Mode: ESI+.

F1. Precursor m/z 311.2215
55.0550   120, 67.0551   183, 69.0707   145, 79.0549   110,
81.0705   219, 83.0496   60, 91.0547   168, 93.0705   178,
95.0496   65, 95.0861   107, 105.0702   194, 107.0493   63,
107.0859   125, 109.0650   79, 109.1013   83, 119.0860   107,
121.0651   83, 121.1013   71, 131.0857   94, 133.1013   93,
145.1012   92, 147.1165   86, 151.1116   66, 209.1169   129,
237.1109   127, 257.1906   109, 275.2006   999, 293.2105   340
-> Fragments: 293.2105 C18H29O3+, 275.2006 C18H27O2+, 105.0702 C8H9+, 93.0705 C7H9+, 81.0705 C6H9+, 67.0551 C5H7+. The ion is C18H31O4+. CE 27.5.

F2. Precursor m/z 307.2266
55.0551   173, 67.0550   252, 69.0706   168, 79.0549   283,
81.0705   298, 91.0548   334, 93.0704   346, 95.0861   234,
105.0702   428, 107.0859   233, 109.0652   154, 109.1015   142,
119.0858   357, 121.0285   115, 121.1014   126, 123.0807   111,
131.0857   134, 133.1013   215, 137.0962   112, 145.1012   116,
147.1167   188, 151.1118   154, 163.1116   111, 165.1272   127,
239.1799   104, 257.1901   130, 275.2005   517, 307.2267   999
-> Main product ions: 275.2005 C18H27O2+, 105.0702 C8H9+. The ion is C19H31O3+. CE 27.5.
Candidates for C19H30O3 [M+H]+, with the chance of each: CCC=CCC1C(=O)C=CC1CCCCCCCC(=O)OC 0.10; something else 0.90

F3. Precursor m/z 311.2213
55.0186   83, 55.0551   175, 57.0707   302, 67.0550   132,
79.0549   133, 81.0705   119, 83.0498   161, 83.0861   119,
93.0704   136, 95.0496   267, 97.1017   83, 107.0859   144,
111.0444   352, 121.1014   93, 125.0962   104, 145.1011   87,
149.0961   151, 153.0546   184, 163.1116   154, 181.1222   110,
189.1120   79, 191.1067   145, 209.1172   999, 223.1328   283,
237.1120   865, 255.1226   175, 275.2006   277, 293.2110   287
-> Peaks explained: 293.2110 C18H29O3+, 209.1172 C12H17O3+, 111.0444 C6H7O2+, 57.0707 C4H9+. The ion is C18H31O4+. CE 27.5.

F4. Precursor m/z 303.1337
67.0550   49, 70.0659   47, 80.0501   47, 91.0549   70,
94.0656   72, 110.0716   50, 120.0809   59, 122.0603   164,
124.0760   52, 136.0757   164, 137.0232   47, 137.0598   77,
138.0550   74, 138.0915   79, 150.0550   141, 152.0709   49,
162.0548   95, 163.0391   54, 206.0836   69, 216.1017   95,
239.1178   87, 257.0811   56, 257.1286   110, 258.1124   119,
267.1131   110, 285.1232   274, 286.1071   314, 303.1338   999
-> Assigned ions: 286.1071 C16H16NO4+, 285.1232 C16H17N2O3+, 122.0603 C7H8NO+. The ion is C16H19N2O4+. CE 27.5.
Candidates, with the chance of each: C=CC1=C(C)C(=O)NC1=CC1=C(C)C(CCC(=O)O)C(=O)N1 as [M+H]+ 0.06; C=CC1=C(C)C(=CC2=C(C)C(CCC(=O)O)C(=O)N2)NC1=O as [M+H]+ 0.04; Cc1ncc(CO)c(C2NCCc3cc(O)c(O)cc32)c1O as [M+H]+ 0.04; Cc1ncc(CO)c(Cc2nc(C)c(O)c(CO)c2CO)c1O as [M+H-H2O]+ 0.03; something else 0.83

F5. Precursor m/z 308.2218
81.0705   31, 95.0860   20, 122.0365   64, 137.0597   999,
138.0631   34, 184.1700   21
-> The ion is C18H30NO3+. CE 27.5.

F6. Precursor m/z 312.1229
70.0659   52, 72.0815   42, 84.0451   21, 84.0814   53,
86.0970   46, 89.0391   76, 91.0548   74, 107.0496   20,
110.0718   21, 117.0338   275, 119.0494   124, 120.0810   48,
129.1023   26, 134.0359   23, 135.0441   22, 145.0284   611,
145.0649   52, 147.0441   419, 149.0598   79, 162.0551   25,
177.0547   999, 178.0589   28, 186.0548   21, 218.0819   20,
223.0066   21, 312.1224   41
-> Fragments: 177.0547 C10H9O3+, 147.0441 C9H7O2+, 145.0284 C9H5O2+. The ion is C18H18NO4+. CE 27.5.

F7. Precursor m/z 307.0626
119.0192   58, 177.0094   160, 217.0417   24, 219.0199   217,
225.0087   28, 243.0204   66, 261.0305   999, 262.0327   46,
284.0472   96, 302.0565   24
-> Not annotated. CE 27.5.

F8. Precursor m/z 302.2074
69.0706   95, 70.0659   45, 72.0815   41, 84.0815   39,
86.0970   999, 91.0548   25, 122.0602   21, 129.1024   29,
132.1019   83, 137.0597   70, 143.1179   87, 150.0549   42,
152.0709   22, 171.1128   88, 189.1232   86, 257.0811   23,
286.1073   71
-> Peaks explained: 171.1128 C8H15N2O2+, 86.0970 C5H12N+, 69.0706 C5H9+. C14H28N3O4+; most likely C14H27N3O4 as [M+H]+. No structure assigned. CE 27.5.

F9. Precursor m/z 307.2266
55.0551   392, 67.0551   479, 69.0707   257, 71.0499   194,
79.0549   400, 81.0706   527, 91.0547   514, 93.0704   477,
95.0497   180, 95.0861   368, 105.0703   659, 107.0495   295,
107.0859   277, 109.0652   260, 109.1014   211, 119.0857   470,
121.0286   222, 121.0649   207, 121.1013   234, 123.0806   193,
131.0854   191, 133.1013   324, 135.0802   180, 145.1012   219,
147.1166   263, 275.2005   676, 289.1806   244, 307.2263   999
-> Peaks explained: 275.2005 C18H27O2+, 105.0703 C8H9+. The ion is C19H31O3+. CE 27.5.
Candidates for C19H30O3 [M+H]+, with the chance of each: CCC=CCC1C(=O)C=CC1CCCCCCCC(=O)OC 0.10; something else 0.90

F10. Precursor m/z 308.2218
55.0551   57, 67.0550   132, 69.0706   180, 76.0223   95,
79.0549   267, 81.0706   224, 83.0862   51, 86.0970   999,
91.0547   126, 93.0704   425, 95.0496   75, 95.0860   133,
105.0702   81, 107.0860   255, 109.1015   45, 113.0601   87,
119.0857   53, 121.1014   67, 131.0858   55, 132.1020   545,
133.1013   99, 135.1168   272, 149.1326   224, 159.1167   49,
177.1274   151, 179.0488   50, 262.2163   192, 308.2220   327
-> Fragments: 135.1168 C10H15+, 132.1020 C6H14NO2+, 107.0860 C8H11+, 93.0704 C7H9+, 86.0970 C5H12N+, 79.0549 C6H7+. The ion is C18H30NO3+. CE 27.5.
Candidates for C18H31NO4 [M+H-H2O]+, with the chance of each: N-[[3-Hydroxy-2-(2-pentenyl)cyclopentyl]acetyl]isoleucine, CCC=CCC1C(O)CCC1CC(=O)NC(C(=O)O)C(C)CC 0.20; something else 0.80

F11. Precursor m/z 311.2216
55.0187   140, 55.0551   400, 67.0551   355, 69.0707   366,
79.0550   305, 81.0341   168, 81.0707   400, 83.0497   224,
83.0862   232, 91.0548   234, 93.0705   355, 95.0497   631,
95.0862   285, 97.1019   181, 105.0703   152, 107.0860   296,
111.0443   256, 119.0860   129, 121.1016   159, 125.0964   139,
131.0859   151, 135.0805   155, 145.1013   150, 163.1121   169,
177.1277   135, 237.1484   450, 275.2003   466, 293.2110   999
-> Peaks explained: 293.2110 C18H29O3+, 95.0497 C6H7O+. The ion is C18H31O4+. CE 27.5.

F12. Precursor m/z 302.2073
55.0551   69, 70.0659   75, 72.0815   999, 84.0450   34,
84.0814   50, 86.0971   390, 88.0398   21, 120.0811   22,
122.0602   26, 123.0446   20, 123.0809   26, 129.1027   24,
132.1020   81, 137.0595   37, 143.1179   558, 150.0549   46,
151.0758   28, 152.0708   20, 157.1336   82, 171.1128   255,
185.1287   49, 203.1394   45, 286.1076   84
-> Fragments: 171.1128 C8H15N2O2+, 143.1179 C7H15N2O+, 86.0971 C5H12N+, 72.0815 C4H10N+. C14H28N3O4+; most likely C14H27N3O4 as [M+H]+. No structure assigned. CE 27.5.
Candidates for C14H27N3O4 [M+H]+, with the chance of each: Ala-Val-Ile, CCC(C)C(NC(=O)C(NC(=O)C(C)N)C(C)C)C(=O)O 0.17; Ala-Val-Leu, CC(C)CC(NC(=O)C(NC(=O)C(C)N)C(C)C)C(=O)O 0.12; something else 0.71

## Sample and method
Organism listed for the study: Portulaca oleracea
Acquired on: Q Exactive
Title: Reference metabolome of Portulaca oleracea, several tissues, redundant spectra removed
